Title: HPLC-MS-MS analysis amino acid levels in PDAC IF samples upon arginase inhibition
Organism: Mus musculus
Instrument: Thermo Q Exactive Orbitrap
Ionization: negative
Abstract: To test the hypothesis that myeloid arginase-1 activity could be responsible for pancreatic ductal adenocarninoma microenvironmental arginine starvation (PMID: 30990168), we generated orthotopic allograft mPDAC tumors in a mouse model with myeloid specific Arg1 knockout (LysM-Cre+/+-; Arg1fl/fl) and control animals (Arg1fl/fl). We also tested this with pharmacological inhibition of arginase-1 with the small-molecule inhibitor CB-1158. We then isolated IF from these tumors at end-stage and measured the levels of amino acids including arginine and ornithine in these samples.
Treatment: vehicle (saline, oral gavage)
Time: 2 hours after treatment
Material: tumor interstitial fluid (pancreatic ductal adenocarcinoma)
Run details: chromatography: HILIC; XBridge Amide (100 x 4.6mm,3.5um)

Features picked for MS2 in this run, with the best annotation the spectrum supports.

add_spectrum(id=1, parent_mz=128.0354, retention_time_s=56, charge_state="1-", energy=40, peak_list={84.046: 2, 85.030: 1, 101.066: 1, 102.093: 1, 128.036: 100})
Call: Ion formula C5H6NO3-; adduct and structure open.
Peak formulas, by exact mass: 128.036 C5H6NO3- (precursor); 85.030 C4H5O2- (HNCO lost); 84.046 C4H6NO- (CO2 lost)

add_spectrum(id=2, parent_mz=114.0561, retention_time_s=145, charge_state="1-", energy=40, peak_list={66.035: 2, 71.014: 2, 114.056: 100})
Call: Likely formula C5H9NO2 ([M-H]-, ion C5H8NO2-).
Peak formulas, by exact mass: 114.056 C5H8NO2- (precursor); 71.014 C3H3O2- (C2H5N lost); 66.035 C4H4N- (CH4O2 lost)
Structure candidates for C5H9NO2 [M-H]-, most likely first: Proline, O=C(O)C1CCCN1: 0.14; 4-methylazetidine-2-carboxylic acid, CC1CC(C(=O)O)N1: 0.11; 3-aminocyclobutane-1-carboxylic acid, NC1CC(C(=O)O)C1: 0.08; 1-methylazetidine-2-carboxylic acid, CN1CCC1C(=O)O: 0.04; 2-(ethenylamino)propanoic acid, C=CNC(C)C(=O)O: 0.04; not listed: 0.59

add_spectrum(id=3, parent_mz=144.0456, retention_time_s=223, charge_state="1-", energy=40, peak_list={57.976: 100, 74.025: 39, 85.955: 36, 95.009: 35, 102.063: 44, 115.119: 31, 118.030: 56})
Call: Unassigned.

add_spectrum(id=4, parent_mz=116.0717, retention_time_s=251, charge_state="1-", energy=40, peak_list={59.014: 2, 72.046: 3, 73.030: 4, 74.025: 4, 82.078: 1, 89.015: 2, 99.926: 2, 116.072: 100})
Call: Ion formula C5H10NO2-; adduct and structure open. Class: Carboxylic acids and derivatives.
Peak formulas, by exact mass: 116.072 C5H10NO2- (precursor); 74.025 C2H4NO2- (C3H6 lost); 73.030 C3H5O2- (C2H5N lost); 72.046 C3H6NO- (C2H4O lost); 59.014 C2H3O2- (C3H7N lost)

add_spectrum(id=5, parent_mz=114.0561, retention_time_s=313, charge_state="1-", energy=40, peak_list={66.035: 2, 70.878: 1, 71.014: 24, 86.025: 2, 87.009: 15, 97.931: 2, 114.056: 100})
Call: Likely formula C5H9NO2 ([M-H]-, ion C5H8NO2-).
Peak formulas, by exact mass: 114.056 C5H8NO2- (precursor); 86.025 C3H4NO2- (C2H4 lost); 71.014 C3H3O2- (C2H5N lost); 66.035 C4H4N- (CH4O2 lost)
Structure candidates for C5H9NO2 [M-H]-, most likely first: Proline, O=C(O)C1CCCN1: 0.45; 4-methylazetidine-2-carboxylic acid, CC1CC(C(=O)O)N1: 0.11; 3-aminocyclobutane-1-carboxylic acid, NC1CC(C(=O)O)C1: 0.08; 1-methylazetidine-2-carboxylic acid, CN1CCC1C(=O)O: 0.05; 2-(ethenylamino)propanoic acid, C=CNC(C)C(=O)O: 0.03; not listed: 0.28

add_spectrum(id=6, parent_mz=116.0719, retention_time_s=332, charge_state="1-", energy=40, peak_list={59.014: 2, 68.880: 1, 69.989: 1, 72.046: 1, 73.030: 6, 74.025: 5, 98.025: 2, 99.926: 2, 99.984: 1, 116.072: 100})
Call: Ion formula C5H10NO2-; adduct and structure open. Class: Carboxylic acids and derivatives.
Peak formulas, by exact mass: 116.072 C5H10NO2- (precursor); 74.025 C2H4NO2- (C3H6 lost); 73.030 C3H5O2- (C2H5N lost); 72.046 C3H6NO- (C2H4O lost); 59.014 C2H3O2- (C3H7N lost)

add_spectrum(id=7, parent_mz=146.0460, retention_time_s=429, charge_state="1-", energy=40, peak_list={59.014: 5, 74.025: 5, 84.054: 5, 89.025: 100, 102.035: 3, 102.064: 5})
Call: Likely formula C5H9NO4 ([M-H]-, ion C5H8NO4-). Class: Carboxylic acids and derivatives.
Peak formulas, by exact mass: 89.025 C3H5O3- (C2H3NO lost); 74.025 C2H4NO2- (C3H4O2 lost); 59.014 C2H3O2- (C3H5NO2 lost)

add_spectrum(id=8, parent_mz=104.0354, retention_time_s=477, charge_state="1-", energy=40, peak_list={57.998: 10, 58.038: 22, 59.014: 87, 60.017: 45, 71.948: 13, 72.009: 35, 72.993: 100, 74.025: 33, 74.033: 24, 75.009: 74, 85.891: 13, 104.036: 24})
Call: Likely formula C3H7NO3 ([M-H]-, ion C3H6NO3-).
Peak formulas, by exact mass: 104.036 C3H6NO3- (precursor); 75.009 C2H3O3- (CH3N lost); 74.025 C2H4NO2- (CH2O lost); 72.993 C2HO3- (CH5N lost); 72.009 C2H2NO2- (CH4O lost); 59.014 C2H3O2- (CH3NO lost)
